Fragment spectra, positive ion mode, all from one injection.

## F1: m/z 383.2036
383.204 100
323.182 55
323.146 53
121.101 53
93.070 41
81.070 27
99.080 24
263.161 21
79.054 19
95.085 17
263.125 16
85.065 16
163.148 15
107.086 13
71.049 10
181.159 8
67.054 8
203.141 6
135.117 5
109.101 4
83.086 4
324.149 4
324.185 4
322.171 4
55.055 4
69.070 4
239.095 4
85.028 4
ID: Ion C18H32NaO7+, likely [M+Na]+ of C18H32O7; structure open. (p = 0.97). Observed at 280 s.
Fragment ions: 383.204: C18H32NaO7+ precursor | 323.182: C16H28NaO5+ | 323.146: C15H24NaO6+ | 263.161: C14H24NaO3+ | 263.125: C13H20NaO4+ | 203.141: C12H20NaO+ | 181.159: C12H21O+ | 163.148: C12H19+ | 135.117: C10H15+ | 121.101: C9H13+ | 109.101: C8H13+ | 107.086: C8H11+ | 99.080: C6H11O+ | 95.085: C7H11+ | 93.070: C7H9+ | 85.065: C5H9O+ | 85.028: C4H5O2+ | 83.086: C6H11+ | 81.070: C6H9+ | 79.054: C6H7+ | 71.049: C4H7O+ | 69.070: C5H9+ | 67.054: C5H7+ | 55.055: C4H7+

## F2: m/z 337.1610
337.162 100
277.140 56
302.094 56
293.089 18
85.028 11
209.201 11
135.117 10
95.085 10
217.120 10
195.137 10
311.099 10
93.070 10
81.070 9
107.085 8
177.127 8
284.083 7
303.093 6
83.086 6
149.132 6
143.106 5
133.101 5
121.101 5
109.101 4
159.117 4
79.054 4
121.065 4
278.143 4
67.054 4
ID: Ion C16H26NaO6+, likely [M+Na]+ of C16H26O6; structure open. (p = 0.97). Observed at 278 s.
Fragment ions: 337.162: C16H26NaO6+ precursor | 277.140: C14H22NaO4+ | 217.120: C12H18NaO2+ | 195.137: C12H19O2+ | 177.127: C12H17O+ | 159.117: C12H15+ | 149.132: C11H17+ | 143.106: C8H15O2+ | 135.117: C10H15+ | 121.101: C9H13+ | 121.065: C8H9O+ | 109.101: C8H13+ | 107.085: C8H11+ | 95.085: C7H11+ | 93.070: C7H9+ | 85.028: C4H5O2+ | 83.086: C6H11+ | 81.070: C6H9+ | 79.054: C6H7+ | 67.054: C5H7+

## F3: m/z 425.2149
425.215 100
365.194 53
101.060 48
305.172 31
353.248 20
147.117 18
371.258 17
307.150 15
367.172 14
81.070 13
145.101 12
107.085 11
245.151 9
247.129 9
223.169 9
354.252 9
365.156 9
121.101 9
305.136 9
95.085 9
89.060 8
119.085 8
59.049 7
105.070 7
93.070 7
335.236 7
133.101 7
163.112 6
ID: Ion C20H34NaO8+, likely [M+Na]+ of C20H34O8; structure open. (p = 0.92). Observed at 280 s.
Fragment ions: 425.215: C20H34NaO8+ precursor | 367.172: C17H28NaO7+ | 365.194: C18H30NaO6+ | 365.156: C17H26NaO7+ | 307.150: C15H24NaO5+ | 305.172: C16H26NaO4+ | 305.136: C15H22NaO5+ | 247.129: C13H20NaO3+ | 245.151: C14H22NaO2+ | 223.169: C14H23O2+ | 163.112: C11H15O+ | 147.117: C11H15+ | 145.101: C11H13+ | 121.101: C9H13+ | 119.085: C9H11+ | 107.085: C8H11+ | 105.070: C8H9+ | 101.060: C5H9O2+ | 95.085: C7H11+ | 93.070: C7H9+ | 89.060: C4H9O2+ | 81.070: C6H9+ | 59.049: C3H7O+

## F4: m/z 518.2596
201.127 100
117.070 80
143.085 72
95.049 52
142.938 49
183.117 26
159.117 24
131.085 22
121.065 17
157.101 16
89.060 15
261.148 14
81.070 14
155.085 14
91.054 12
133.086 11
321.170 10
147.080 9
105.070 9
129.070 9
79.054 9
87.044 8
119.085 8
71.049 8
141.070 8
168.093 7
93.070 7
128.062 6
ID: Ion C24H40NO11+, likely [M+NH4]+ of C24H36O11; structure open. (p = 0.95). Observed at 280 s.
Fragment ions: 321.170: C18H25O5+ | 261.148: C16H21O3+ | 201.127: C14H17O+ | 183.117: C14H15+ | 159.117: C12H15+ | 157.101: C12H13+ | 155.085: C12H11+ | 147.080: C10H11O+ | 143.085: C11H11+ | 141.070: C11H9+ | 131.085: C10H11+ | 129.070: C10H9+ | 121.065: C8H9O+ | 119.085: C9H11+ | 117.070: C9H9+ | 105.070: C8H9+ | 95.049: C6H7O+ | 93.070: C7H9+ | 91.054: C7H7+ | 89.060: C4H9O2+ | 87.044: C4H7O2+ | 81.070: C6H9+ | 79.054: C6H7+ | 71.049: C4H7O+

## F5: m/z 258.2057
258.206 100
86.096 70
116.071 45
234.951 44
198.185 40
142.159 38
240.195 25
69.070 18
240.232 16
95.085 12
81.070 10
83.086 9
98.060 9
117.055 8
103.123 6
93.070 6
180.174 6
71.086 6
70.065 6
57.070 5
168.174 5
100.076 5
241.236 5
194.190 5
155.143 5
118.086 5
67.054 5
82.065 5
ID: Ion formula C14H28NO3+; adduct and structure open. (p = 0.97). Observed at 279 s.
Fragment ions: 258.206: C14H28NO3+ precursor | 240.195: C14H26NO2+ | 198.185: C12H24NO+ | 194.190: C13H24N+ | 180.174: C12H22N+ | 168.174: C11H22N+ | 155.143: C10H19O+ | 142.159: C9H20N+ | 118.086: C5H12NO2+ | 117.055: C5H9O3+ | 116.071: C5H10NO2+ | 100.076: C5H10NO+ | 98.060: C5H8NO+ | 95.085: C7H11+ | 93.070: C7H9+ | 86.096: C5H12N+ | 83.086: C6H11+ | 82.065: C5H8N+ | 81.070: C6H9+ | 71.086: C5H11+ | 70.065: C4H8N+ | 69.070: C5H9+ | 67.054: C5H7+ | 57.070: C4H9+

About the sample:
Sample origin: Homo sapiens
Instrument: Q Exactive
Study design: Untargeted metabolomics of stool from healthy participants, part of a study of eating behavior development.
Clinical group: healthy
Method: C18 RP-UHPLC, Q Exactive, positive mode
Extract: ethanol-water (9:1)
Material: stool
Data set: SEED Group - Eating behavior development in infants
